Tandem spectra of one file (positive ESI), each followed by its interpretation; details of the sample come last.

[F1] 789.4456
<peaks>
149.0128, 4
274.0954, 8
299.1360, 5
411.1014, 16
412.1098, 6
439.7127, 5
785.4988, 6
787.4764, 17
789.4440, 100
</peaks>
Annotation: No confident match or formula. Retention time: 2.7 min.

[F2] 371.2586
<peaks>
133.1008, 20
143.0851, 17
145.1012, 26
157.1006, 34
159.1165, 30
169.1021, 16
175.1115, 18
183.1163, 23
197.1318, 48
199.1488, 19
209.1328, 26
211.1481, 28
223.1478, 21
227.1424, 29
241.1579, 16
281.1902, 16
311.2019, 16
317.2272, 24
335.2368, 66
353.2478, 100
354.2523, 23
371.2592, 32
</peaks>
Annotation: Composition C24H35O3+; not identified further. May be an in-source fragment. Confidence 1.00. Retention time: 3.3 min.
Peak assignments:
371.2592: precursor
353.2478: C24H33O2+ (loss of H2O)
335.2368: C24H31O+ (loss of 2 H2O)
317.2272: C24H29+ (loss of 3 H2O)
311.2019: C21H27O2+ (loss of C3H8O)
281.1902: C20H25O+ (loss of C4H10O2)
227.1424: C16H19O+
223.1478: C17H19+
211.1481: C16H19+
209.1328: C16H17+
199.1488: C15H19+
197.1318: C15H17+
183.1163: C14H15+
175.1115: C12H15O+
169.1021: C13H13+
159.1165: C12H15+
157.1006: C12H13+
145.1012: C11H13+
143.0851: C11H11+
133.1008: C10H13+

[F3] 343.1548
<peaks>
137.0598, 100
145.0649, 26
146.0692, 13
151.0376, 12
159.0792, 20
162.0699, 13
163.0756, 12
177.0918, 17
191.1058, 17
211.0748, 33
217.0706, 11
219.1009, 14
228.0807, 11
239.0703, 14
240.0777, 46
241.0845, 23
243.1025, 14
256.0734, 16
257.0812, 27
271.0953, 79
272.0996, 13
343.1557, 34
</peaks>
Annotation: Composition C20H23O5+; not identified further. Confidence 0.99. Retention time: 2.8 min.
Peak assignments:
257.0812: C15H13O4+ (loss of C5H10O)
256.0734: C15H12O4+•
243.1025: C15H15O3+
240.0777: C15H12O3+•
239.0703: C15H11O3+
219.1009: C13H15O3+
211.0748: C14H11O2+
177.0918: C11H13O2+
163.0756: C10H11O2+
145.0649: C10H9O+
137.0598: C8H9O2+

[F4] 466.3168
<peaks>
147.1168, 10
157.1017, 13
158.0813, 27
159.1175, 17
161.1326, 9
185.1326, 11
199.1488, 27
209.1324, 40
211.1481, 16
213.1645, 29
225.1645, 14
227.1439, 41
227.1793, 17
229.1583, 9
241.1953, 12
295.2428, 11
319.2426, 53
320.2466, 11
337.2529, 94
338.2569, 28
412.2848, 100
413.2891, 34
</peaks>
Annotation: C26H43NO6, seen as [M+H]+. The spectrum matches glycocholic acid, CC(CCC(=O)NCC(=O)O)C1CCC2C3C(O)CC4CC(O)CCC4(C)C3CC(O)C12C (MSI level 2). Retention time: 3.3 min.
Peak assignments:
412.2848: C26H38NO3+ (loss of 3 H2O)
337.2529: C24H33O+
319.2426: C24H31+
241.1953: C18H25+
229.1583: C16H21O+
227.1793: C17H23+
227.1439: C16H19O+
225.1645: C17H21+
213.1645: C16H21+
211.1481: C16H19+
209.1324: C16H17+
199.1488: C15H19+
185.1326: C14H17+
161.1326: C12H17+
159.1175: C12H15+
158.0813: C7H12NO3+ (piece *C(C)CCC(=O)NCC(=O)O)
157.1017: C12H13+
147.1168: C11H15+

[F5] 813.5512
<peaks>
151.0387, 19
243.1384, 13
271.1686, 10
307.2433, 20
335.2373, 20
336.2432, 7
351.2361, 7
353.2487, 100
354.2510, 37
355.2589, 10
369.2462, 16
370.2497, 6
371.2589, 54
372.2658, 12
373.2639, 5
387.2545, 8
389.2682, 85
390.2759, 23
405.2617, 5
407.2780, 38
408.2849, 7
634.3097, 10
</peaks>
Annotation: Composition C48H77O10+; not identified further. Confidence 1.00. Retention time: 3.4 min.
Peak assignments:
390.2759: C24H38O4+•
389.2682: C24H37O4+
387.2545: C24H35O4+
372.2658: C24H36O3+•
371.2589: C24H35O3+
353.2487: C24H33O2+
335.2373: C24H31O+
307.2433: C23H31+
271.1686: C18H23O2+
243.1384: C16H19O2+
151.0387: C8H7O3+

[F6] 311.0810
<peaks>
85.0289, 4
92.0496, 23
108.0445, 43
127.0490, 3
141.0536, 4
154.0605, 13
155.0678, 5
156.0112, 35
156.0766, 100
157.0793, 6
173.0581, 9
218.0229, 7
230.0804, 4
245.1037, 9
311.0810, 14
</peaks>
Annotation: C12H14N4O4S, seen as [M+H]+. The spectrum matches Sulfadimethoxine, COc1cc(NS(=O)(=O)c2ccc(N)cc2)nc(OC)n1 (MSI level 2). The isomer Sulfadoxine (COc1ncnc(NS(=O)(=O)c2ccc(N)cc2)c1OC) fits about as well. Retention time: 2.9 min.
Peak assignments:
311.0810: precursor
245.1037: C12H13N4O2+ (loss of H2O2S)
218.0229: C6H8N3O4S+ (loss of C6H7N)
156.0766: C6H10N3O2+
156.0112: C6H6NO2S+
154.0605: C6H8N3O2+
108.0445: C6H6NO+
92.0496: C6H6N+

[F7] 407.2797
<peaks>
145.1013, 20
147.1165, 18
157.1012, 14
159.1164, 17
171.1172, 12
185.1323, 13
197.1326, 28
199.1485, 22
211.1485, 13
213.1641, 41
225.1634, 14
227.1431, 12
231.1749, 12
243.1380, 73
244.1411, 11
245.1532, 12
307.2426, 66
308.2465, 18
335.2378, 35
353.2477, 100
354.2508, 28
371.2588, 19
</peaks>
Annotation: Neutral formula C24H38O5 ([M+H]+); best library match 3-alpha-7-beta-12-keto, SMILES CC(CCC(=O)O)C1CCC2C3C(O)CC4CC(O)CCC4(C)C3CC(=O)C12C. Retention time: 3.3 min.
Peak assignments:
371.2588: C24H35O3+ (loss of 2 H2O)
353.2477: C24H33O2+ (loss of 3 H2O)
335.2378: C24H31O+ (loss of H8O4)
307.2426: C23H31+
245.1532: C16H21O2+
231.1749: C16H23O+
213.1641: C16H21+
211.1485: C16H19+
199.1485: C15H19+
197.1326: C15H17+
185.1323: C14H17+
171.1172: C13H15+
159.1164: C12H15+
157.1012: C12H13+
147.1165: C11H15+
145.1013: C11H13+

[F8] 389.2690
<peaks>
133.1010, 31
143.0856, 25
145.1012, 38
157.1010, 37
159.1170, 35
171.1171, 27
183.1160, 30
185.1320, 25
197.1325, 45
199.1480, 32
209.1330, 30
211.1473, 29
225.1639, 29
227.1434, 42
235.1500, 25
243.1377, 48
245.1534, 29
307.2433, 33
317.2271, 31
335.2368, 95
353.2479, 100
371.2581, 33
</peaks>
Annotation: Composition C24H37O4+; not identified further. Confidence 1.00. Retention time: 3.3 min.
Peak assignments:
371.2581: C24H35O3+ (loss of H2O)
353.2479: C24H33O2+ (loss of 2 H2O)
335.2368: C24H31O+ (loss of 3 H2O)
317.2271: C24H29+ (loss of H8O4)
307.2433: C23H31+ (loss of CH6O4)
245.1534: C16H21O2+
243.1377: C16H19O2+
227.1434: C16H19O+
225.1639: C17H21+
209.1330: C16H17+
199.1480: C15H19+
197.1325: C15H17+
185.1320: C14H17+
171.1171: C13H15+
159.1170: C12H15+
157.1010: C12H13+
145.1012: C11H13+
143.0856: C11H11+
133.1010: C10H13+

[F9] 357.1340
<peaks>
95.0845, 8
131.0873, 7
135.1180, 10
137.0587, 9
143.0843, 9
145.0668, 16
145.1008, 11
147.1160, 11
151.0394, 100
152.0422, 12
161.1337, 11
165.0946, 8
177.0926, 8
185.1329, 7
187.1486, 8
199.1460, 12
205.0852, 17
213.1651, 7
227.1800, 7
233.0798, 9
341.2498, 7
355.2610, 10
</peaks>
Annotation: Composition C20H21O6+; not identified further. Confidence 0.94. Retention time: 3.3 min.
Peak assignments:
205.0852: C12H13O3+
185.1329: C14H17+
151.0394: C8H7O3+
145.1008: C11H13+

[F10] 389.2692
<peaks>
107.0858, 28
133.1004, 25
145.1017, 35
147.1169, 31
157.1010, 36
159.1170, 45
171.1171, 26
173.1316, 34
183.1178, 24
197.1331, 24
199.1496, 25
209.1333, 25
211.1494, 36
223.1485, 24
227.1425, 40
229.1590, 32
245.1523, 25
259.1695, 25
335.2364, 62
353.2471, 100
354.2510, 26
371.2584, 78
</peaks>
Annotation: Composition C24H37O4+; not identified further. Confidence 1.00. Retention time: 3.2 min.
Peak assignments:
371.2584: C24H35O3+ (loss of H2O)
353.2471: C24H33O2+ (loss of 2 H2O)
335.2364: C24H31O+ (loss of 3 H2O)
259.1695: C17H23O2+
229.1590: C16H21O+
227.1425: C16H19O+
209.1333: C16H17+
197.1331: C15H17+
183.1178: C14H15+
171.1171: C13H15+
159.1170: C12H15+
157.1010: C12H13+
147.1169: C11H15+
145.1017: C11H13+
133.1004: C10H13+
107.0858: C8H11+

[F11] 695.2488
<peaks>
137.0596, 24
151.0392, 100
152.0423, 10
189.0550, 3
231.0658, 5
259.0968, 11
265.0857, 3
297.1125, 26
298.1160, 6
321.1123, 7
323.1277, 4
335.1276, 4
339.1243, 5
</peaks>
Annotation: Composition C40H39O11+; not identified further. Confidence 0.95. Retention time: 3.5 min.
Peak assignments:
335.1276: C21H19O4+
323.1277: C20H19O4+
321.1123: C20H17O4+
297.1125: C18H17O4+
259.0968: C15H15O4+
231.0658: C13H11O4+
151.0392: C8H7O3+
137.0596: C8H9O2+

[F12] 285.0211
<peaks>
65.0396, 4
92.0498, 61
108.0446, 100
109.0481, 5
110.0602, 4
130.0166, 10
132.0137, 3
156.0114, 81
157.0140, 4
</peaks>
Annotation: [M+H]+ of Sulfachloropyridazine (C10H9ClN4O2S); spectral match. Nc1ccc(S(=O)(=O)Nc2ccc(Cl)nn2)cc1. Retention time: 2.6 min.
Peak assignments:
156.0114: C6H6NO2S+ (piece *S(=O)(=O)c1ccc(N)cc1)
130.0166: C4H5ClN3+ (piece *Nc1ccc(Cl)nn1)
110.0602: C6H8NO+
108.0446: C6H6NO+
92.0498: C6H6N+ (piece *c1ccc(N)cc1)
65.0396: C5H5+
